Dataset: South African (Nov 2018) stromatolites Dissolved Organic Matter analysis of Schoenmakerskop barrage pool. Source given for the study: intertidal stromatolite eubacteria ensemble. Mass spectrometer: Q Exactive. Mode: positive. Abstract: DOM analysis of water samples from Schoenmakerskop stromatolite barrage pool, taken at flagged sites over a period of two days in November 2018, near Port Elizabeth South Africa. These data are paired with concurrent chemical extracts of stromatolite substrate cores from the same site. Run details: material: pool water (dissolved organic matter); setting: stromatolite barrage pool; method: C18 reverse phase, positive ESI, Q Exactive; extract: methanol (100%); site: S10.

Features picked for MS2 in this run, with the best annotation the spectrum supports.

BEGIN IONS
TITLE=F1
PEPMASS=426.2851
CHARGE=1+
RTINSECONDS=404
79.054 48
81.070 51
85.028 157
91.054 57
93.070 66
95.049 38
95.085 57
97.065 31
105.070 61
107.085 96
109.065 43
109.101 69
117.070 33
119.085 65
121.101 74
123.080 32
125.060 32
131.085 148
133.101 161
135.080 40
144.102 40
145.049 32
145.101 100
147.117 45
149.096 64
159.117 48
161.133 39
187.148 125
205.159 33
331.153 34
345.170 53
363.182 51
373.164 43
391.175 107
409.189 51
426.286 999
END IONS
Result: [M+H]+ of CAR 16:3;O2, C23H39NO6 (rule-based lipid annotation).
Assigned peaks: 79.054 = C6H7+ | 81.070 = C6H9+ | 85.028 = C4H5O2+ | 91.054 = C7H7+ | 93.070 = C7H9+ | 95.049 = C6H7O+ | 95.085 = C7H11+ | 97.065 = C6H9O+ | 105.070 = C8H9+ | 107.085 = C8H11+ | 109.065 = C7H9O+ | 109.101 = C8H13+ | 117.070 = C9H9+ | 119.085 = C9H11+ | 123.080 = C8H11O+ | 125.060 = C7H9O2+ | 131.085 = C10H11+ | 133.101 = C10H13+ | 135.080 = C9H11O+ | 144.102 = C7H14NO2+ | 145.049 = C6H9O4+ | 145.101 = C11H13+ | 147.117 = C11H15+ | 149.096 = C10H13O+ | 159.117 = C12H15+ | 161.133 = C12H17+ | 187.148 = C14H19+ | 205.159 = C14H21O+ | 426.286 = C23H40NO6+ (precursor)

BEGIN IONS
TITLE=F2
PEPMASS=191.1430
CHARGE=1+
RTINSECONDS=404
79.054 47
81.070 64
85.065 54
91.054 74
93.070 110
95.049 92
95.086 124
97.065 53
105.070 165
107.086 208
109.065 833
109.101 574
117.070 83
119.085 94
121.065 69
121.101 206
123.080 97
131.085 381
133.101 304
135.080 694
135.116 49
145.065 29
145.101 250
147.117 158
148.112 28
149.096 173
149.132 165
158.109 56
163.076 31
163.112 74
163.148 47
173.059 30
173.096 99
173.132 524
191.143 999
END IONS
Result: The ion is C13H19O+. Confidence 1.00.
Assigned peaks: 79.054 = C6H7+ | 81.070 = C6H9+ | 85.065 = C5H9O+ | 91.054 = C7H7+ | 93.070 = C7H9+ | 95.049 = C6H7O+ | 95.086 = C7H11+ | 97.065 = C6H9O+ | 105.070 = C8H9+ | 107.086 = C8H11+ | 109.065 = C7H9O+ | 109.101 = C8H13+ | 117.070 = C9H9+ | 119.085 = C9H11+ | 121.065 = C8H9O+ | 123.080 = C8H11O+ | 131.085 = C10H11+ | 133.101 = C10H13+ | 135.080 = C9H11O+ | 135.116 = C10H15+ | 145.101 = C11H13+ | 147.117 = C11H15+ | 149.096 = C10H13O+ | 149.132 = C11H17+ | 163.112 = C11H15O+ | 163.148 = C12H19+ | 173.132 = C13H17+ | 191.143 = C13H19O+ (precursor)

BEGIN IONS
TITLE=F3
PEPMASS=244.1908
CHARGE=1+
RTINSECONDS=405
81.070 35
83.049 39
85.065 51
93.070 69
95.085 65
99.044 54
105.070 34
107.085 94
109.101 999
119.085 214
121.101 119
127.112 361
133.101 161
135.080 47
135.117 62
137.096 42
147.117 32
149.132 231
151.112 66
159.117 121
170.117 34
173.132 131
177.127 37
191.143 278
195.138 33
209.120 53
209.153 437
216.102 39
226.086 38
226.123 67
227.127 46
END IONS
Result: Ion C13H26NO3+, likely [M+NH4]+ of C13H22O3; structure open. Confidence 0.95.
Assigned peaks: 85.065 = C5H9O+ | 93.070 = C7H9+ | 95.085 = C7H11+ | 99.044 = C5H7O2+ | 107.085 = C8H11+ | 109.101 = C8H13+ | 119.085 = C9H11+ | 127.112 = C8H15O+ | 133.101 = C10H13+ | 135.117 = C10H15+ | 149.132 = C11H17+ | 151.112 = C10H15O+ | 159.117 = C12H15+ | 173.132 = C13H17+ | 191.143 = C13H19O+ | 209.153 = C13H21O2+

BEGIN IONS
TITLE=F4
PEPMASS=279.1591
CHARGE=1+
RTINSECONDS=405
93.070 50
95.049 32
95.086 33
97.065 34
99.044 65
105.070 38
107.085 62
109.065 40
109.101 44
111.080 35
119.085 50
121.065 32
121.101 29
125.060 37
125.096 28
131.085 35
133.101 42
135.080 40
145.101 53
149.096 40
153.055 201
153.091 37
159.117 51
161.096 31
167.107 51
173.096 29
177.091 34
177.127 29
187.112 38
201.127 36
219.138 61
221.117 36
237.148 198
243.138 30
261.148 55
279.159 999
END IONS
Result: The ion is C16H23O4+. Confidence 1.00.
Assigned peaks: 93.070 = C7H9+ | 95.049 = C6H7O+ | 95.086 = C7H11+ | 97.065 = C6H9O+ | 99.044 = C5H7O2+ | 105.070 = C8H9+ | 107.085 = C8H11+ | 109.065 = C7H9O+ | 109.101 = C8H13+ | 111.080 = C7H11O+ | 119.085 = C9H11+ | 121.065 = C8H9O+ | 125.060 = C7H9O2+ | 125.096 = C8H13O+ | 131.085 = C10H11+ | 133.101 = C10H13+ | 135.080 = C9H11O+ | 145.101 = C11H13+ | 149.096 = C10H13O+ | 153.055 = C8H9O3+ | 153.091 = C9H13O2+ | 159.117 = C12H15+ | 161.096 = C11H13O+ | 167.107 = C10H15O2+ | 173.096 = C12H13O+ | 177.091 = C11H13O2+ | 177.127 = C12H17O+ | 187.112 = C13H15O+ | 201.127 = C14H17O+ | 219.138 = C14H19O2+ | 221.117 = C13H17O3+ | 237.148 = C14H21O3+ | 243.138 = C16H19O2+ | 261.148 = C16H21O3+ | 279.159 = C16H23O4+ (precursor)

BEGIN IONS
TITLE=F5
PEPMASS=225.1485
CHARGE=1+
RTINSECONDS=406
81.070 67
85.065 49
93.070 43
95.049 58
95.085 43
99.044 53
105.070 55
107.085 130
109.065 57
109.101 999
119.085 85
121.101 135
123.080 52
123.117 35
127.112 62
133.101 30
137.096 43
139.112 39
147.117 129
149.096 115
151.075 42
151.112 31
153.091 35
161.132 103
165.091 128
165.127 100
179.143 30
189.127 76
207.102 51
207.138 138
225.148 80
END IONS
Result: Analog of 7-methylidene-10-oxo-4-propan-2-ylundec-5-enoic acid (C=C(C=CC(CCC(=O)O)C(C)C)CCC(C)=O); mass difference -28.0313, -C2H4. Ion C13H21O3+, neutral C13H20O3. The scaffold is a hypothesis.
Assigned peaks: 81.070 = C6H9+ | 85.065 = C5H9O+ | 93.070 = C7H9+ | 95.049 = C6H7O+ | 95.085 = C7H11+ | 99.044 = C5H7O2+ | 105.070 = C8H9+ | 107.085 = C8H11+ | 109.065 = C7H9O+ | 109.101 = C8H13+ | 119.085 = C9H11+ | 123.080 = C8H11O+ | 127.112 = C8H15O+ | 133.101 = C10H13+ | 137.096 = C9H13O+ | 139.112 = C9H15O+ | 147.117 = C11H15+ | 149.096 = C10H13O+ | 151.075 = C9H11O2+ | 153.091 = C9H13O2+ | 161.132 = C12H17+ | 165.091 = C10H13O2+ | 165.127 = C11H17O+ | 189.127 = C13H17O+ | 207.138 = C13H19O2+ | 225.148 = C13H21O3+ (precursor)

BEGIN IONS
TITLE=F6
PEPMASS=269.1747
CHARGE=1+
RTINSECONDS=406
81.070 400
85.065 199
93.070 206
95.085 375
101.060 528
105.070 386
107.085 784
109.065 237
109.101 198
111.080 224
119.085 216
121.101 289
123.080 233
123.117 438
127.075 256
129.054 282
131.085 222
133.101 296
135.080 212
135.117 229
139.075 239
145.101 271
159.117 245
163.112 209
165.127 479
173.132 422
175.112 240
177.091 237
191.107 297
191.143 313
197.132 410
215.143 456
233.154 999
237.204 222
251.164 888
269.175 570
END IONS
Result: The ion is C15H25O4+. Confidence 1.00.
Assigned peaks: 81.070 = C6H9+ | 85.065 = C5H9O+ | 93.070 = C7H9+ | 95.085 = C7H11+ | 101.060 = C5H9O2+ | 105.070 = C8H9+ | 107.085 = C8H11+ | 109.065 = C7H9O+ | 109.101 = C8H13+ | 111.080 = C7H11O+ | 119.085 = C9H11+ | 123.080 = C8H11O+ | 123.117 = C9H15+ | 127.075 = C7H11O2+ | 129.054 = C6H9O3+ | 131.085 = C10H11+ | 133.101 = C10H13+ | 135.080 = C9H11O+ | 135.117 = C10H15+ | 139.075 = C8H11O2+ | 145.101 = C11H13+ | 159.117 = C12H15+ | 163.112 = C11H15O+ | 165.127 = C11H17O+ | 173.132 = C13H17+ | 175.112 = C12H15O+ | 191.107 = C12H15O2+ | 191.143 = C13H19O+ | 197.132 = C15H17+ | 215.143 = C15H19O+ | 233.154 = C15H21O2+ | 251.164 = C15H23O3+ | 269.175 = C15H25O4+ (precursor)

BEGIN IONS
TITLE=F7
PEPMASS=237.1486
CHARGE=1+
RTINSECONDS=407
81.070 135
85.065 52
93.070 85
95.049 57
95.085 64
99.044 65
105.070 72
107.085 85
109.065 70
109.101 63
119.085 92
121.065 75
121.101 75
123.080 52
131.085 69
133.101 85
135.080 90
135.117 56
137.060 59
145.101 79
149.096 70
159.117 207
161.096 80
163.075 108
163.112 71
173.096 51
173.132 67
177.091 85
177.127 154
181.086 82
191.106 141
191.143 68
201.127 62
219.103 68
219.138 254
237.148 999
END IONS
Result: The ion is C14H21O3+. Confidence 1.00. Co-elutes with F4, which gives this ion as a fragment: possibly formed in the source.
Assigned peaks: 81.070 = C6H9+ | 85.065 = C5H9O+ | 93.070 = C7H9+ | 95.049 = C6H7O+ | 95.085 = C7H11+ | 99.044 = C5H7O2+ | 105.070 = C8H9+ | 107.085 = C8H11+ | 109.065 = C7H9O+ | 109.101 = C8H13+ | 119.085 = C9H11+ | 121.065 = C8H9O+ | 123.080 = C8H11O+ | 131.085 = C10H11+ | 133.101 = C10H13+ | 135.080 = C9H11O+ | 135.117 = C10H15+ | 137.060 = C8H9O2+ | 145.101 = C11H13+ | 149.096 = C10H13O+ | 159.117 = C12H15+ | 161.096 = C11H13O+ | 163.075 = C10H11O2+ | 163.112 = C11H15O+ | 173.096 = C12H13O+ | 173.132 = C13H17+ | 177.091 = C11H13O2+ | 177.127 = C12H17O+ | 181.086 = C10H13O3+ | 191.106 = C12H15O2+ | 191.143 = C13H19O+ | 201.127 = C14H17O+ | 219.138 = C14H19O2+ | 237.148 = C14H21O3+ (precursor)

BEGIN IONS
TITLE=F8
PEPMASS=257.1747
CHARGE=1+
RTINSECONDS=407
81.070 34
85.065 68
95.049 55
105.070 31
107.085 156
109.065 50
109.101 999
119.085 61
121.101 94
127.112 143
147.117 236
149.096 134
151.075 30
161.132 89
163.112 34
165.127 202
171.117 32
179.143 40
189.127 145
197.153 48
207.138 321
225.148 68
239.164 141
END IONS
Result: Ion C14H25O4+, likely [M+H]+ of C14H24O4; structure open. Confidence 0.92.
Assigned peaks: 85.065 = C5H9O+ | 95.049 = C6H7O+ | 107.085 = C8H11+ | 109.065 = C7H9O+ | 109.101 = C8H13+ | 119.085 = C9H11+ | 127.112 = C8H15O+ | 147.117 = C11H15+ | 161.132 = C12H17+ | 165.127 = C11H17O+ | 179.143 = C12H19O+ | 189.127 = C13H17O+ | 197.153 = C12H21O2+ | 207.138 = C13H19O2+ | 225.148 = C13H21O3+ | 239.164 = C14H23O3+
